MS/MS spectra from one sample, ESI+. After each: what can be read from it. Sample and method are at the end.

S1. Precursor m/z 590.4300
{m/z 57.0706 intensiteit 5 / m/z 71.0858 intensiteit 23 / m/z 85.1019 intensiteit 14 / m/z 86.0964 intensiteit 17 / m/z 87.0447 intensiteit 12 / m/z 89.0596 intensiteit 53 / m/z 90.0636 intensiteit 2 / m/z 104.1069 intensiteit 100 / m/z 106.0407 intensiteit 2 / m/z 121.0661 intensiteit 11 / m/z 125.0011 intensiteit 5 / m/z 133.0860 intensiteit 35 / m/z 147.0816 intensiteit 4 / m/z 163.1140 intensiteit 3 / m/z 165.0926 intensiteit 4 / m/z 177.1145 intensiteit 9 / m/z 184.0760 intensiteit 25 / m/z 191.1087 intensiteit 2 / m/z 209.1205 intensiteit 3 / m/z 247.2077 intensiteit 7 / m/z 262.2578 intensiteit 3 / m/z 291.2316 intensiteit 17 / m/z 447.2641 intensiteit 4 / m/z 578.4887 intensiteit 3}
Composition C31H60NO9+; not identified further. tR 5.2 min.
Assigned peaks: m/z 291.2316 C19H31O2+; m/z 184.0760 C12H10NO+; m/z 87.0447 C4H7O2+; m/z 85.1019 C6H13+; m/z 71.0858 C5H11+; m/z 57.0706 C4H9+

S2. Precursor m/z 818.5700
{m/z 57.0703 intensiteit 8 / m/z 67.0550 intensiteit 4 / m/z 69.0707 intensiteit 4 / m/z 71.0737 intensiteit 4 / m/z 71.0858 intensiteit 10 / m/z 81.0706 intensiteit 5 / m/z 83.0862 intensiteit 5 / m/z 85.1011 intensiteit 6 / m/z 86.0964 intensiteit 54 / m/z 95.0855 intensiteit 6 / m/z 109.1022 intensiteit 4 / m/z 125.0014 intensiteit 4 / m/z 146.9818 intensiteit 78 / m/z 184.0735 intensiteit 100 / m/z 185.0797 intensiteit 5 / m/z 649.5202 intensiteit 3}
Composition C45H82NNaO8P+; not identified further. Likely class: Glycerophospholipids. tR 7.3 min.
Assigned peaks: m/z 146.9818 C2H5NaO4P+; m/z 95.0855 C7H11+; m/z 86.0964 C5H12N+; m/z 85.1011 C6H13+; m/z 83.0862 C6H11+; m/z 81.0706 C6H9+; m/z 71.0858 C5H11+; m/z 67.0550 C5H7+; m/z 57.0703 C4H9+

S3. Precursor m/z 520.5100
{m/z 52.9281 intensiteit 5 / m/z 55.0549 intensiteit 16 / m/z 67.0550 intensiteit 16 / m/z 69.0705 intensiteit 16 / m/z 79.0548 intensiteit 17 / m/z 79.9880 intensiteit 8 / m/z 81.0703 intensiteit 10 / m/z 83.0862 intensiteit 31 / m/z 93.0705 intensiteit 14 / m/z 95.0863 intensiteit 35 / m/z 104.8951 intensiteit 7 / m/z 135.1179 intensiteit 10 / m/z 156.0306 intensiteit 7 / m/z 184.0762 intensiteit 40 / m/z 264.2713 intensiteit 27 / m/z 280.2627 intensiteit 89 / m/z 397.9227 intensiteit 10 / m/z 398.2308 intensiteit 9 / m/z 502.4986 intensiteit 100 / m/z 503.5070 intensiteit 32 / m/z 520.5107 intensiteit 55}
The ion is best explained as C34H66NO2+. tR 7.2 min.
Assigned peaks: m/z 520.5107 precursor; m/z 502.4986 C34H64NO+; m/z 280.2627 C18H34NO+; m/z 95.0863 C7H11+; m/z 93.0705 C7H9+; m/z 83.0862 C6H11+; m/z 81.0703 C6H9+; m/z 79.0548 C6H7+; m/z 69.0705 C5H9+; m/z 67.0550 C5H7+; m/z 55.0549 C4H7+

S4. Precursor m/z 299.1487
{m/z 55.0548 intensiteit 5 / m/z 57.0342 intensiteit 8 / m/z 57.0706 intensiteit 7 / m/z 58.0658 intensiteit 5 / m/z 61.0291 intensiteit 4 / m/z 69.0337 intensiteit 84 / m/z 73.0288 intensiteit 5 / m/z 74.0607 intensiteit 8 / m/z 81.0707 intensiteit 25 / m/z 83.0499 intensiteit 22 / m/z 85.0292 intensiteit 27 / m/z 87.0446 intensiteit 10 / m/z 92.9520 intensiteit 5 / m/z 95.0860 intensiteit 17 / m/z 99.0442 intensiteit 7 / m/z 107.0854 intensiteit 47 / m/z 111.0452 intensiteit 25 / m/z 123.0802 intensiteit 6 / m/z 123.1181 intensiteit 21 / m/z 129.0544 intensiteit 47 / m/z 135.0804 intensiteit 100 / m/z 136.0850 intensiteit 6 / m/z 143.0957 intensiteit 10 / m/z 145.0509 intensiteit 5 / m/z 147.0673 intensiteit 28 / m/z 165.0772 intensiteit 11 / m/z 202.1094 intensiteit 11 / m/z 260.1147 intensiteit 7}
C15H23O6+; most likely C15H22O6 as [M+H]+. No structure assigned. tR 2.5 min.
Assigned peaks: m/z 135.0804 C9H11O+; m/z 129.0544 C6H9O3+; m/z 123.0802 C8H11O+; m/z 107.0854 C8H11+; m/z 99.0442 C5H7O2+; m/z 95.0860 C7H11+; m/z 87.0446 C4H7O2+; m/z 85.0292 C4H5O2+; m/z 83.0499 C5H7O+; m/z 81.0707 C6H9+; m/z 73.0288 C3H5O2+; m/z 69.0337 C4H5O+; m/z 61.0291 C2H5O2+; m/z 57.0706 C4H9+; m/z 57.0342 C3H5O+; m/z 55.0548 C4H7+
Structure candidates for C15H22O6 [M+H]+, most likely first: Cc1ccc(C2OCC(O)C(C(O)C(O)CO)O2)cc1C (0.14); Cc1ccc(C2OC(CO)C(O)C(C(O)CO)O2)cc1C (0.11); Cc1ccc(C2OCC(O)C(C(O)C(O)CO)O2)c(C)c1 (0.05); not listed (0.70)

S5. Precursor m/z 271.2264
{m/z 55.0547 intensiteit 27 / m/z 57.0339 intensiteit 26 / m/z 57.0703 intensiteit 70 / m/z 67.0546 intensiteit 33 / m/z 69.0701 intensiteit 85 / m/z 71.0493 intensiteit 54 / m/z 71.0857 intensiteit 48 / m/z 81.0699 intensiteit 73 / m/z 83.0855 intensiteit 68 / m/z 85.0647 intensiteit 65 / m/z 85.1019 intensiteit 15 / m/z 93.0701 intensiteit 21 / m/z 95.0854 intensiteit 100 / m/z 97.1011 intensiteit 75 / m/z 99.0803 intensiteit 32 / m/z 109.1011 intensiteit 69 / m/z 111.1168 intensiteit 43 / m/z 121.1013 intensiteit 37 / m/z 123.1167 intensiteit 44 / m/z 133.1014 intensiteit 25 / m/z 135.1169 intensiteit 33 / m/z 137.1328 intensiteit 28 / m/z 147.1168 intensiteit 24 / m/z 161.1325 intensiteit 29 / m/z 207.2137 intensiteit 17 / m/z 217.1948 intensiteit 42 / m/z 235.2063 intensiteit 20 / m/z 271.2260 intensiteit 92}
Composition C16H31O3+; not identified further. tR 5.1 min.
Assigned peaks: m/z 271.2260 precursor; m/z 235.2063 C16H27O+; m/z 217.1948 C16H25+; m/z 147.1168 C11H15+; m/z 137.1328 C10H17+; m/z 135.1169 C10H15+; m/z 133.1014 C10H13+; m/z 123.1167 C9H15+; m/z 121.1013 C9H13+; m/z 111.1168 C8H15+; m/z 109.1011 C8H13+; m/z 99.0803 C6H11O+; m/z 97.1011 C7H13+; m/z 95.0854 C7H11+; m/z 93.0701 C7H9+; m/z 85.1019 C6H13+; m/z 85.0647 C5H9O+; m/z 83.0855 C6H11+; m/z 81.0699 C6H9+; m/z 71.0857 C5H11+; m/z 71.0493 C4H7O+; m/z 69.0701 C5H9+; m/z 67.0546 C5H7+; m/z 57.0703 C4H9+; m/z 57.0339 C3H5O+; m/z 55.0547 C4H7+

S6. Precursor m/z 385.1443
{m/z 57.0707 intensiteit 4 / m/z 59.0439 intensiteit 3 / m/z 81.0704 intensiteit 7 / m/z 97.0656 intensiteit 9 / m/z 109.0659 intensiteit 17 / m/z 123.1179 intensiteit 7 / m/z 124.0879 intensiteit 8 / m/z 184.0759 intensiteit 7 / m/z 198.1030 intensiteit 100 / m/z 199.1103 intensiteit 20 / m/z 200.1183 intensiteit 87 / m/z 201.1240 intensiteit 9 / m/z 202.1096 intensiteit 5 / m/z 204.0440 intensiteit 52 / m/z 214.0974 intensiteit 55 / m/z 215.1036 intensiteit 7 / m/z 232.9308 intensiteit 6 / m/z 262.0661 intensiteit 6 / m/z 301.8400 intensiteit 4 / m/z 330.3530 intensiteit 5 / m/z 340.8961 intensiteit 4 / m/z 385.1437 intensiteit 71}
C18H21N6O2S+; most likely C18H20N6O2S as [M+H]+. No structure assigned. Likely class: Benzene and substituted derivatives. tR 3.5 min.
Assigned peaks: m/z 385.1437 precursor; m/z 214.0974 C12H12N3O+; m/z 202.1096 C10H12N5+; m/z 200.1183 C12H14N3+; m/z 199.1103 C12H13N3+•; m/z 198.1030 C12H12N3+; m/z 184.0759 C12H10NO+; m/z 97.0656 C6H9O+; m/z 81.0704 C6H9+
Structure candidates for C18H20N6O2S [M+H]+, most likely first: Cc1cc(C)nc(Nc2ccc(S(=O)(=O)Nc3nc(C)cc(C)n3)cc2)n1 (in silico) (0.16); not listed (0.84)

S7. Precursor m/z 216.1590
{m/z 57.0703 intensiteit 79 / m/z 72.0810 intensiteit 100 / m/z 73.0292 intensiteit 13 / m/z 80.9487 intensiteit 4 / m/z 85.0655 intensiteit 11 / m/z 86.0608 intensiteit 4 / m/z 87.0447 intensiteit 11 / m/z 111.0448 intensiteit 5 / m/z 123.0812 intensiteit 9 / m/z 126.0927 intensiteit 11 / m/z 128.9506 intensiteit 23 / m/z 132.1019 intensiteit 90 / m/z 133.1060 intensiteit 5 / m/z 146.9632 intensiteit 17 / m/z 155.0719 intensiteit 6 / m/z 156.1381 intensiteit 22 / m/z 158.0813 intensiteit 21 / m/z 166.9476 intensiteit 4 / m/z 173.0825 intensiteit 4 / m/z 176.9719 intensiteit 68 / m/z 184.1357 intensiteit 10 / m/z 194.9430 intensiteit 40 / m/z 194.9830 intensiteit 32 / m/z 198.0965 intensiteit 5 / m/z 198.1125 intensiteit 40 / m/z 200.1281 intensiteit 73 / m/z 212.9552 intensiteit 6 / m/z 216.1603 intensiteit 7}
C11H22NO3+; most likely C11H21NO3 as [M+H]+. No structure assigned. Likely class: Carboxylic acids and derivatives. tR 3.1 min.
Assigned peaks: m/z 216.1603 precursor; m/z 200.1281 C10H18NO3+; m/z 158.0813 C7H12NO3+; m/z 156.1381 C9H18NO+; m/z 132.1019 C6H14NO2+; m/z 123.0812 C8H11O+; m/z 111.0448 C6H7O2+; m/z 87.0447 C4H7O2+; m/z 86.0608 C4H8NO+; m/z 85.0655 C5H9O+; m/z 73.0292 C3H5O2+; m/z 72.0810 C4H10N+; m/z 57.0703 C4H9+

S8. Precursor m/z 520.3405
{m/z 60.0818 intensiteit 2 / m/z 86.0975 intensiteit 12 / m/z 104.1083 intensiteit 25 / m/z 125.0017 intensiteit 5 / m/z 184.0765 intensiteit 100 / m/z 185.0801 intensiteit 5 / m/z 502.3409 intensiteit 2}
[M+H]+ of LPC 18:2, C26H50NO7P; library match, given at the level the spectrum supports. Belongs to lysophosphatidylcholine. tR 5.0 min.
Assigned peaks: m/z 184.0765 C12H10NO+

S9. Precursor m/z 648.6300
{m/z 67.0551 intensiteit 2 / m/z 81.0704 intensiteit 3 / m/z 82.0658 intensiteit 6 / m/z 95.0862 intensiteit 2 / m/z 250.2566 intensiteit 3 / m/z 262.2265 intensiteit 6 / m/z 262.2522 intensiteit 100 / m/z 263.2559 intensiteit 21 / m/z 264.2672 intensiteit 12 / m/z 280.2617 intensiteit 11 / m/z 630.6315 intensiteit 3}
C42H82NO3+; most likely C42H81NO3 as [M+H]+. No structure assigned. tR 6.7 min.
Assigned peaks: m/z 264.2672 C18H34N+; m/z 262.2522 C18H32N+; m/z 82.0658 C5H8N+

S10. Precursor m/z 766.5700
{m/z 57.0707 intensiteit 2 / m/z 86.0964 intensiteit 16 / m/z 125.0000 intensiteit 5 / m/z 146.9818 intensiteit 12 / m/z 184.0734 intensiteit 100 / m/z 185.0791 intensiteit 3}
Composition C44H81NO7P+; not identified further. Likely class: Glycerophospholipids. tR 6.8 min.
Assigned peaks: m/z 184.0734 C5H15NO4P+; m/z 125.0000 C2H6O4P+; m/z 86.0964 C5H12N+

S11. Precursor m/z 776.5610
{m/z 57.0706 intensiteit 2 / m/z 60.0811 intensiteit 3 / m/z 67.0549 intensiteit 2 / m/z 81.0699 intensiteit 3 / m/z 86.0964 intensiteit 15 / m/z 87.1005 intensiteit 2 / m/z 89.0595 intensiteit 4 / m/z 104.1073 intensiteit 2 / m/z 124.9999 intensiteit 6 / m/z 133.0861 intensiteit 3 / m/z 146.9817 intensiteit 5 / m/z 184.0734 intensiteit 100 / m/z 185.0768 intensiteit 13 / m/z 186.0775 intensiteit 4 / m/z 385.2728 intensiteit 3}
Ion formula probably C45H79NO7P+. tR 5.4 min.
Assigned peaks: m/z 184.0734 C5H15NO4P+; m/z 124.9999 C2H6O4P+; m/z 86.0964 C5H12N+

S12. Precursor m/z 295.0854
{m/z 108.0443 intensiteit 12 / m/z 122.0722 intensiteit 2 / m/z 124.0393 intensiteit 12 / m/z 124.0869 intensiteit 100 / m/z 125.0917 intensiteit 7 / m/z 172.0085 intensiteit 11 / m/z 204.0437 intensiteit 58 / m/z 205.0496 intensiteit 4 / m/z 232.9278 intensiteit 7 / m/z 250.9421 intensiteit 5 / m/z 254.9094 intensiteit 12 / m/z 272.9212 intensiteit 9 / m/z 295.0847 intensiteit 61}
C12H15N4O3S+; most likely C12H14N4O3S as [M+H]+. No structure assigned. Likely class: Benzene and substituted derivatives. tR 1.6 min.
Assigned peaks: m/z 295.0847 precursor; m/z 204.0437 C6H10N3O3S+; m/z 124.0869 C6H10N3+; m/z 124.0393 C6H6NO2+; m/z 108.0443 C6H6NO+
Structure candidates for C12H14N4O3S [M+H]+, most likely first: Cc1cc(C)nc(NS(=O)(=O)c2ccc(N)c(O)c2)n1 (0.17); Cc1cc(C)nc(NS(=O)(=O)c2ccc(O)c(N)c2)n1 (0.16); Cc1cc(NS(=O)(=O)c2ccc(N)c(O)c2)nc(C)n1 (in silico) (0.04); not listed (0.63)

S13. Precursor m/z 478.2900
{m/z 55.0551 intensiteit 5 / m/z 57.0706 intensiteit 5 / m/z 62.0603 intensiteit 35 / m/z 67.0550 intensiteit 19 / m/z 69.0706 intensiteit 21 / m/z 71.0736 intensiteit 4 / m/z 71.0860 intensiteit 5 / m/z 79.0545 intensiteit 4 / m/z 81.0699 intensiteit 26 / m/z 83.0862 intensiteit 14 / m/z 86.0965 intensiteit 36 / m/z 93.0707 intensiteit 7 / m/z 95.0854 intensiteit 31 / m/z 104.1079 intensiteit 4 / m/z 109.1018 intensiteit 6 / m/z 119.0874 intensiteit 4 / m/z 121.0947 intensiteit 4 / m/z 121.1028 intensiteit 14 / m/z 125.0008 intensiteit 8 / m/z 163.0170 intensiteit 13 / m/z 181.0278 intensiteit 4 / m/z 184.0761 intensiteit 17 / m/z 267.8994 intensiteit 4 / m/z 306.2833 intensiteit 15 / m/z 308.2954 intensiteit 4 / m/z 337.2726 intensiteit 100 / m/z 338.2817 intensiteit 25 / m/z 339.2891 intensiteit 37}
Composition C23H45NO7P+; not identified further. Likely class: Glycerophospholipids. tR 5.0 min.
Assigned peaks: m/z 339.2891 C21H39O3+; m/z 338.2817 C17H41NO3P+; m/z 337.2726 C21H37O3+; m/z 184.0761 C12H10NO+; m/z 125.0008 C2H6O4P+; m/z 109.1018 C8H13+; m/z 95.0854 C7H11+; m/z 93.0707 C7H9+; m/z 86.0965 C5H12N+; m/z 83.0862 C6H11+; m/z 81.0699 C6H9+; m/z 71.0860 C5H11+; m/z 69.0706 C5H9+; m/z 67.0550 C5H7+; m/z 62.0603 C2H8NO+; m/z 57.0706 C4H9+; m/z 55.0551 C4H7+

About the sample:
Instrument: Q Exactive
Run details: method: C18 RP-UHPLC, positive mode, Q Exactive; run type: blank
Study: ONR HumanStudy
Tags: Sleep
Accession: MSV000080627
